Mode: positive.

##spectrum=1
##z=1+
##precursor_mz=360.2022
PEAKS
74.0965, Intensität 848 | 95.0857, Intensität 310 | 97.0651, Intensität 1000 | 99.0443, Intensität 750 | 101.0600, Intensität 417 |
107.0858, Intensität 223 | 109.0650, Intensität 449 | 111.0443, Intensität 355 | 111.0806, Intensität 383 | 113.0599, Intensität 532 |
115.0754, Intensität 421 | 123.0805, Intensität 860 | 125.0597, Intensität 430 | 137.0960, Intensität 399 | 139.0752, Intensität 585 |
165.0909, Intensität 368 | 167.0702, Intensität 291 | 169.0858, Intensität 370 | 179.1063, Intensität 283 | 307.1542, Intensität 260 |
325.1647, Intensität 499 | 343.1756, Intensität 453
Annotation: Composition C17H30NO7+; not identified further. Estimated probability 0.97. tR 4.8 min.
Peaks:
  343.1756 C17H27O7+ (loss of NH3)
  325.1647 C17H25O6+ (loss of H2O + NH3)
  307.1542 C17H23O5+ (loss of 2 H2O + NH3)
  179.1063 C11H15O2+
  169.0858 C9H13O3+
  167.0702 C9H11O3+
  165.0909 C10H13O2+
  139.0752 C8H11O2+
  137.0960 C9H13O+
  125.0597 C7H9O2+
  123.0805 C8H11O+
  115.0754 C6H11O2+
  113.0599 C6H9O2+
  111.0806 C7H11O+
  111.0443 C6H7O2+
  109.0650 C7H9O+
  107.0858 C8H11+
  101.0600 C5H9O2+
  99.0443 C5H7O2+
  97.0651 C6H9O+
  95.0857 C7H11+

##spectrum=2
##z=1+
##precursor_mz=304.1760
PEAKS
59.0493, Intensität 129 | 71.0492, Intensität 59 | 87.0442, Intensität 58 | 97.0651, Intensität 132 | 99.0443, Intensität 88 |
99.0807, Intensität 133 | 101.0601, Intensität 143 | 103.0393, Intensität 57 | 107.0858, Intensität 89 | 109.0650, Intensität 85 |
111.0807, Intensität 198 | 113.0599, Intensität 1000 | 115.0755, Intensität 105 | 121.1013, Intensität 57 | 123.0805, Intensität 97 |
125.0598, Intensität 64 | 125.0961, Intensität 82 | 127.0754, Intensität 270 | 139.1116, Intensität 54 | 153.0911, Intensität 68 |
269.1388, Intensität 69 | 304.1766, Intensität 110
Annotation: Likely formula C14H22O6 ([M+NH4]+, ion C14H26NO6+). Estimated probability 0.99. tR 4.8 min.
Peaks:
  304.1766 C14H26NO6+ (precursor)
  269.1388 C14H21O5+ (loss of H2O + NH3)
  153.0911 C9H13O2+
  139.1116 C9H15O+
  127.0754 C7H11O2+
  125.0961 C8H13O+
  125.0598 C7H9O2+
  123.0805 C8H11O+
  121.1013 C9H13+
  115.0755 C6H11O2+
  113.0599 C6H9O2+
  111.0807 C7H11O+
  109.0650 C7H9O+
  107.0858 C8H11+
  103.0393 C4H7O3+
  101.0601 C5H9O2+
  99.0807 C6H11O+
  99.0443 C5H7O2+
  97.0651 C6H9O+
  87.0442 C4H7O2+
  71.0492 C4H7O+
  59.0493 C3H7O+

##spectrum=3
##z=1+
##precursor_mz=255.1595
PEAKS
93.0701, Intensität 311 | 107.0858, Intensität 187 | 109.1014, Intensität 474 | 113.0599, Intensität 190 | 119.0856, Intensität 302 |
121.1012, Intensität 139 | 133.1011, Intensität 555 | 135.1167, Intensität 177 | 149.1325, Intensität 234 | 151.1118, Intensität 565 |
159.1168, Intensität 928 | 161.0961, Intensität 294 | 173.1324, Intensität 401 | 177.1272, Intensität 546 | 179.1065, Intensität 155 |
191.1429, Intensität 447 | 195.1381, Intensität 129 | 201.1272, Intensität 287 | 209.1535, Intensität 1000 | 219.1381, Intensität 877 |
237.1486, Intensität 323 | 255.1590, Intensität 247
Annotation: Likely formula C14H22O4 ([M+H]+, ion C14H23O4+). Estimated probability 0.86. tR 4.8 min.
Candidates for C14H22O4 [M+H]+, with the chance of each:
  CC1CCC2C(C)OC3OC4(C)CCC1C32OO4, p=0.11
  none of these, p=0.89
Peaks:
  255.1590 C14H23O4+ (precursor)
  237.1486 C14H21O3+ (loss of H2O)
  219.1381 C14H19O2+ (loss of 2 H2O)
  209.1535 C13H21O2+ (loss of CH2O2)
  201.1272 C14H17O+ (loss of 3 H2O)
  195.1381 C12H19O2+ (loss of C2H4O2)
  191.1429 C13H19O+ (loss of CH2O2 + H2O)
  179.1065 C11H15O2+ (loss of C3H8O2)
  177.1272 C12H17O+ (loss of C2H6O3)
  173.1324 C13H17+ (loss of CH6O4)
  161.0961 C11H13O+ (loss of C3H10O3)
  159.1168 C12H15+ (loss of C2H8O4)
  151.1118 C10H15O+
  149.1325 C11H17+
  135.1167 C10H15+
  133.1011 C10H13+
  121.1012 C9H13+
  119.0856 C9H11+
  113.0599 C6H9O2+
  109.1014 C8H13+
  107.0858 C8H11+
  93.0701 C7H9+

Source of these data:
Study organism: Cyanobacteria
Mass spectrometer: Q Exactive
Preparation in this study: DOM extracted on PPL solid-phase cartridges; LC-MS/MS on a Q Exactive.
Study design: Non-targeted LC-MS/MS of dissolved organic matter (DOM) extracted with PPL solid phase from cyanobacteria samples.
Material: dissolved organic matter PPL extract
Extract: PPL solid phase extraction
Title: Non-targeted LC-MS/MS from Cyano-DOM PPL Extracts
